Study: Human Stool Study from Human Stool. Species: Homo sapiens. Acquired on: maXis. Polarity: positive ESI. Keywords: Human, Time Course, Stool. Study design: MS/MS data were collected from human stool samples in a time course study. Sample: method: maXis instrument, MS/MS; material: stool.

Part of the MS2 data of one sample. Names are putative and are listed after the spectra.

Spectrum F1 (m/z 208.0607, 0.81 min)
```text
106.063: 3
116.050: 18 (C8H6N+ (loss of C2H4O4))
117.054: 4
134.061: 11 (C8H8NO+ (loss of C2H2O3))
134.086: 3
136.102: 3
137.074: 3
144.044: 93 (C9H6NO+ (loss of CH2O2 + H2O))
145.046: 11
148.040: 15 (C8H6NO2+ (loss of C2H4O2))
150.094: 3
161.104: 4
162.055: 100 (C9H8NO2+ (loss of CH2O2))
163.058: 13
164.069: 3
165.055: 6 (C9H9O3+ (loss of HNCO))
191.053: 3
206.082: 4
```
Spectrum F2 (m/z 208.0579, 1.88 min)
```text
106.060: 3
109.076: 3
116.047: 19
134.059: 20 (C8H8NO+ (loss of C2H2O3))
144.043: 39
148.038: 15 (C8H6NO2+ (loss of C2H4O2))
162.053: 100 (C9H8NO2+ (loss of CH2O2))
163.056: 14
163.124: 3
193.965: 3
```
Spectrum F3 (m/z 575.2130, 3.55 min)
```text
129.100: 16
130.084: 45
147.108: 35
159.091: 9 (C10H11N2+)
173.126: 9
181.047: 10
187.100: 14
201.115: 9
213.088: 10
213.154: 11
231.060: 39
233.144: 10
247.055: 17
275.049: 100
276.051: 14
312.123: 13
323.084: 14
324.109: 13
336.132: 13
339.129: 14
350.074: 10
351.078: 14
352.079: 10
358.155: 14
368.082: 11
369.090: 10
370.103: 11
379.069: 12
383.105: 64
384.105: 16
385.123: 16
411.100: 34
412.108: 24
557.204: 14 (C29H24F3N8O+ (loss of H2O))
573.209: 10
575.207: 11 (precursor)
```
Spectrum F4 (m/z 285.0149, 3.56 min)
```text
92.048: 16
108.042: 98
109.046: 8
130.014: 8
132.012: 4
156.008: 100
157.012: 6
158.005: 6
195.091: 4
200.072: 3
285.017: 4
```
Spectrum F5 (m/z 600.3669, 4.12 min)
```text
143.116: 63
144.120: 16
155.068: 14
167.083: 13 (C8H11N2O2+)
171.110: 81
188.070: 13
197.124: 20 (C5H17N4O4+)
199.176: 13
201.112: 11
203.133: 15
210.077: 10
228.131: 55 (C5H18N5O5+)
229.145: 10
242.146: 100 (C6H20N5O5+)
243.149: 20
244.099: 10
257.158: 10
260.157: 11
270.177: 11 (C8H24N5O5+)
279.128: 16 (C9H19N4O6+)
284.197: 13 (C14H26N3O3+)
294.137: 10
299.075: 11
299.166: 30
303.160: 13
310.205: 11
313.117: 14
313.222: 28
330.116: 10
341.217: 14
384.258: 12
398.237: 12
483.323: 14
511.323: 11 (C24H43N6O6+ (loss of C3H7NO2))
526.224: 12
598.214: 11
```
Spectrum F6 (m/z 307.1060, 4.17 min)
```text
136.074: 11 (C8H10NO+)
138.090: 7
142.064: 4 (C10H8N+)
146.059: 6 (C9H8NO+)
164.069: 10
167.058: 3
261.100: 100 (C17H13N2O+ (loss of CH2O2))
262.103: 22
263.109: 3
307.105: 30 (precursor)
```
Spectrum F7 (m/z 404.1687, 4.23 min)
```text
110.070: 6
121.063: 10
123.044: 7 (C7H7O2+)
132.081: 6 (C9H10N+)
133.064: 6 (C9H9O+)
149.058: 100 (C9H9O2+)
150.062: 11
160.073: 10
165.053: 8 (C9H9O3+)
166.054: 5
168.066: 5 (C8H10NO3+)
175.095: 5 (C8H15O4+)
177.054: 68 (C10H9O3+)
177.103: 6
178.056: 6
180.099: 11
187.083: 7
193.049: 12 (C10H9O4+)
195.074: 7
205.048: 34 (C11H9O4+)
206.051: 7
219.069: 5
231.107: 5
238.105: 14
245.074: 5
247.120: 5 (C11H19O6+)
250.104: 18
251.105: 6
294.111: 6 (C18H16NO3+)
313.104: 15 (C18H17O5+ (loss of C3H9NO2))
314.113: 5
328.054: 5
386.160: 13 (C21H24NO6+ (loss of H2O))
387.182: 6
402.161: 6
404.165: 7
```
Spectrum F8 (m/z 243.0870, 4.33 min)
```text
103.055: 5 (C8H7+)
118.066: 14 (C8H8N+)
130.065: 15 (C9H8N+)
145.076: 24 (C9H9N2+ (loss of C3H2N2O2))
146.077: 5
155.052: 5
157.064: 6
169.068: 4
170.070: 31 (C10H8N3+ (loss of C2H3NO2))
171.076: 5
172.086: 100 (C10H10N3+ (loss of C2HNO2))
172.120: 3
173.088: 8
182.075: 3
183.044: 4
198.066: 82 (C11H8N3O+ (loss of CH3NO))
199.068: 12
200.081: 18 (C11H10N3O+ (loss of HNCO))
216.076: 40 (C11H10N3O2+ (loss of HCN))
217.076: 6
243.087: 40 (precursor)
```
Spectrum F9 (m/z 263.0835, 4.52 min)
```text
148.046: 4
149.056: 4
169.076: 4
177.083: 16 (C10H10FN2+ (loss of C3H2O3))
189.082: 7 (C11H10FN2+ (loss of C2H2O3))
190.085: 3
203.028: 5
203.061: 5 (C11H8FN2O+ (loss of C2H4O2))
204.033: 97
205.036: 11
217.078: 17 (C12H10FN2O+ (loss of CH2O2))
222.045: 7
245.072: 100 (C13H10FN2O2+ (loss of H2O))
246.075: 20
263.082: 50 (precursor)
```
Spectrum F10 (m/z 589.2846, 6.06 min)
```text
102.065: 26 (C3H8N3O+)
124.077: 16
133.082: 40
134.085: 4
144.073: 5
146.088: 8
155.095: 6
175.090: 4
177.106: 19 (C12H14F+)
221.130: 5
299.130: 8
301.147: 7
333.175: 9
343.154: 23
344.160: 6
346.180: 15
347.181: 4
348.195: 27
349.201: 8
392.185: 15
393.192: 5
405.191: 11
406.201: 19
407.202: 7
420.215: 3
421.224: 22
422.226: 7
447.200: 8
448.206: 4
450.191: 4
462.185: 4 (C24H22F2N7O+)
464.204: 100
465.210: 82
466.216: 40
467.223: 16
589.285: 24 (precursor)
```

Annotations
F1 (208.0607): C10H10NO4+; most likely C10H9NO4 as [M+H]+. No structure assigned. Likely class: Indoles and derivatives.
Structure candidates for C10H9NO4 [M+H]+, most likely first: 2-(7-hydroxy-2-oxo-1,3-dihydroindol-3-yl)acetic acid, O=C(O)CC1C(=O)Nc2c(O)cccc21, p=14%; 2-(6-hydroxy-2-oxo-1,3-dihydroindol-3-yl)acetic acid, O=C(O)CC1C(=O)Nc2cc(O)ccc21, p=5%; 2-(5-hydroxy-2-oxo-1,3-dihydroindol-3-yl)acetic acid, O=C(O)CC1C(=O)Nc2ccc(O)cc21 (in silico), p=3%; other, p=78%
F2 (208.0579): C10H10NO4+; most likely C10H9NO4 as [M+H]+. No structure assigned. Likely class: Indoles and derivatives.
Structure candidates for C10H9NO4 [M+H]+, most likely first: 2-(7-hydroxy-2-oxo-1,3-dihydroindol-3-yl)acetic acid, O=C(O)CC1C(=O)Nc2c(O)cccc21, p=14%; 2-(6-hydroxy-2-oxo-1,3-dihydroindol-3-yl)acetic acid, O=C(O)CC1C(=O)Nc2cc(O)ccc21, p=5%; 2-(5-hydroxy-2-oxo-1,3-dihydroindol-3-yl)acetic acid, O=C(O)CC1C(=O)Nc2ccc(O)cc21 (in silico), p=3%; other, p=78%
F3 (575.2130): Formula only (level 4): C29H25F3N8O2, [M+H]+.
F4 (285.0149): No confident match or formula.
F5 (600.3669): C27H50N7O8+; most likely C27H49N7O8 as [M+H]+. No structure assigned.
F6 (307.1060): C18H15N2O3+; most likely C18H14N2O3 as [M+H]+. No structure assigned.
F7 (404.1687): Composition C21H26NO7+; not identified further.
F8 (243.0870): Neutral formula C12H10N4O2 ([M+H]+); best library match lumichrome, SMILES Cc1cc2nc3[nH]c(=O)[nH]c(=O)c3nc2cc1C. Stereochemistry is not determined. Compound class: Organoheterocyclic compounds > Pteridines and derivatives.
F9 (263.0835): C13H12FN2O3+; most likely C13H11FN2O3 as [M+H]+. No structure assigned. Likely class: Quinolines and derivatives.
Structure candidates for C13H11FN2O3 [M+H]+, most likely first: Nc1cc2c(cc1F)c(=O)c(C(=O)O)cn2C1CC1, p=38%; other, p=62%
F10 (589.2846): Level 4: C31H34F2N8O2 | [M+H]+.
